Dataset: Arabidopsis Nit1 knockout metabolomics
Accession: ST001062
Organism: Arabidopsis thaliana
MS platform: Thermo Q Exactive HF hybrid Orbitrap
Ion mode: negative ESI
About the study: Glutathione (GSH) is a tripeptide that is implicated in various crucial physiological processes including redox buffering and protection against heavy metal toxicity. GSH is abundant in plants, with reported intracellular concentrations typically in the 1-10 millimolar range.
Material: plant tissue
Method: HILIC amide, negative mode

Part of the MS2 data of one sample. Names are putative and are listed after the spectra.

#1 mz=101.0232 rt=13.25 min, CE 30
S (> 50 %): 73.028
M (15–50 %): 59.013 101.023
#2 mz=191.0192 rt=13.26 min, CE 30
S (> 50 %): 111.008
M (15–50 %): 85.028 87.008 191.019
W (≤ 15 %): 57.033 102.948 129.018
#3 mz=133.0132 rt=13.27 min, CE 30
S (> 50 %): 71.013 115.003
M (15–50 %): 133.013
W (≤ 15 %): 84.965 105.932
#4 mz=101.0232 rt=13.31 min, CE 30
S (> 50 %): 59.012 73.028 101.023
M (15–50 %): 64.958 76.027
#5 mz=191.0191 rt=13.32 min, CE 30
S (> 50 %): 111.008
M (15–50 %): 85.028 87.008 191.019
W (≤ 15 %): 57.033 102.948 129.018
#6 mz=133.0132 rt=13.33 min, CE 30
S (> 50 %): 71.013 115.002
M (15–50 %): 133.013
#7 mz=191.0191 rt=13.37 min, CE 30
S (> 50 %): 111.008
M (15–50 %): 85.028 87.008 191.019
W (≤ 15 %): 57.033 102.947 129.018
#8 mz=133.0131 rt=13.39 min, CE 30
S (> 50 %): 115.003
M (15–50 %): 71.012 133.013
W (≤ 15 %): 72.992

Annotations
1 (101.0232): Ion formula C4H5O3-; adduct and structure open.
Peak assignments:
- 59.013 C2H3O2- (C2H2O lost)
- 73.028 C3H5O2- (CO lost)
- 101.023 C4H5O3- (precursor)
2 (191.0192): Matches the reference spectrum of Citric acid. Formula C6H8O7, ion [M-H]-, structure O=C(O)CC(O)(CC(=O)O)C(=O)O. Class: Organic acids and derivatives / Carboxylic acids and derivatives.
Peak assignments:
- 57.033 C3H5O- (C3H2O6 lost)
- 85.028 C4H5O2- (C2H2O5 lost)
- 87.008 C3H3O3- (C3H4O4 lost)
- 111.008 C5H3O3- (CH4O4 lost)
- 129.018 C5H5O4- (CH2O3 lost)
- 191.019 C6H7O7- (precursor)
3 (133.0132): Ion formula C4H5O5-; adduct and structure open.
Peak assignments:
- 71.013 C3H3O2- (CH2O3 lost)
- 115.003 C4H3O4- (H2O lost)
- 133.013 C4H5O5- (precursor)
4 (101.0232): Ion formula C4H5O3-; adduct and structure open.
Peak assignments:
- 59.012 C2H3O2- (C2H2O lost)
- 73.028 C3H5O2- (CO lost)
- 101.023 C4H5O3- (precursor)
5 (191.0191): Neutral formula C6H8O7 ([M-H]-); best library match Citric acid, SMILES C(=O)(O)CC(O)(CC(=O)O)C(=O)O. Compound class: Carboxylic acids and derivatives.
Peak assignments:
- 57.033 C3H5O- (C3H2O6 lost)
- 85.028 C4H5O2- (C2H2O5 lost)
- 87.008 C3H3O3- (C3H4O4 lost)
- 111.008 C5H3O3- (CH4O4 lost)
- 129.018 C5H5O4- (CH2O3 lost)
- 191.019 C6H7O7- (precursor)
6 (133.0132): Ion formula C4H5O5-; adduct and structure open.
Peak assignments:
- 71.013 C3H3O2- (CH2O3 lost)
- 115.002 C4H3O4- (H2O lost)
- 133.013 C4H5O5- (precursor)
7 (191.0191): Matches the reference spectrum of Citric acid. Formula C6H8O7, ion [M-H]-, structure O=C(O)CC(O)(CC(=O)O)C(=O)O. Belongs to Organic acids and derivatives / Carboxylic acids and derivatives.
Peak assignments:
- 57.033 C3H5O- (C3H2O6 lost)
- 85.028 C4H5O2- (C2H2O5 lost)
- 87.008 C3H3O3- (C3H4O4 lost)
- 111.008 C5H3O3- (CH4O4 lost)
- 129.018 C5H5O4- (CH2O3 lost)
- 191.019 C6H7O7- (precursor)
8 (133.0131): Ion formula C4H5O5-; adduct and structure open.
Peak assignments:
- 71.012 C3H3O2- (CH2O3 lost)
- 72.992 C2HO3- (C2H4O2 lost)
- 115.003 C4H3O4- (H2O lost)
- 133.013 C4H5O5- (precursor)
